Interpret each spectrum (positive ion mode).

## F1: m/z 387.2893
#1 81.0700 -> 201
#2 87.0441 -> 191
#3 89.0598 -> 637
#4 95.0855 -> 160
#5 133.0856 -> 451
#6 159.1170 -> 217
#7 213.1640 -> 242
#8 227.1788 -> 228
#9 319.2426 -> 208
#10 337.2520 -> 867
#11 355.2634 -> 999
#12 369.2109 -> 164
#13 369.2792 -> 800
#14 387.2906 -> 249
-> Composition C25H39O3+; not identified further. Likely class: Steroids and steroid derivatives. Observed at 4.7 min.
Annotated peaks: 81.0700 C6H9+ | 87.0441 C4H7O2+ | 95.0855 C7H11+ | 159.1170 C12H15+ | 213.1640 C16H21+ | 227.1788 C17H23+ | 319.2426 C24H31+ loss of CH8O3 | 337.2520 C24H33O+ loss of CH6O2 | 355.2634 C24H35O2+ loss of CH4O | 369.2792 C25H37O2+ loss of H2O | 387.2906 C25H39O3+ (precursor)

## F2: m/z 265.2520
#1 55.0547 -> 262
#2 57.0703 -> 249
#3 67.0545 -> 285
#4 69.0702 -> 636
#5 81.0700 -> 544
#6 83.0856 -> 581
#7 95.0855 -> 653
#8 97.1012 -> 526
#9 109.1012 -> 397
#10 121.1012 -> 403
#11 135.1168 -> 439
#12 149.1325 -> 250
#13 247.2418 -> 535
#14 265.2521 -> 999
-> Composition C18H33O+; not identified further. Likely class: Fatty Acyls. Observed at 4.8 min.
Annotated peaks: 55.0547 C4H7+ | 57.0703 C4H9+ | 67.0545 C5H7+ | 69.0702 C5H9+ | 81.0700 C6H9+ | 83.0856 C6H11+ | 95.0855 C7H11+ | 97.1012 C7H13+ | 109.1012 C8H13+ | 121.1012 C9H13+ | 135.1168 C10H15+ | 149.1325 C11H17+ | 247.2418 C18H31+ loss of H2O | 265.2521 C18H33O+ (precursor)

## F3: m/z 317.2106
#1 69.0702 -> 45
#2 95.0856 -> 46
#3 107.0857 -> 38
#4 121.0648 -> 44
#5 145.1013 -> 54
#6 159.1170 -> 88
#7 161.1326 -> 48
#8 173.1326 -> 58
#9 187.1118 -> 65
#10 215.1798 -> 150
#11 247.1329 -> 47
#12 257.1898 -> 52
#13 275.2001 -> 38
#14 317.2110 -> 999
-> Composition C20H29O3+; not identified further. Observed at 4.8 min.
Annotated peaks: 69.0702 C5H9+ | 95.0856 C7H11+ | 107.0857 C8H11+ | 121.0648 C8H9O+ | 145.1013 C11H13+ | 159.1170 C12H15+ | 161.1326 C12H17+ | 173.1326 C13H17+ | 187.1118 C13H15O+ | 215.1798 C16H23+ | 247.1329 C15H19O3+ loss of C5H10 | 257.1898 C18H25O+ loss of C2H4O2 | 275.2001 C18H27O2+ loss of C2H2O | 317.2110 C20H29O3+ (precursor)

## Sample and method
Source given for the study: environmental samples
Mass spectrometer: Q Exactive
Preparation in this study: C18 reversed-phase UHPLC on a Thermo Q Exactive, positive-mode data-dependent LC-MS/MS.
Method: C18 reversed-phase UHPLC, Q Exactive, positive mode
Data set: EMP 500 Metabolomics
Tags: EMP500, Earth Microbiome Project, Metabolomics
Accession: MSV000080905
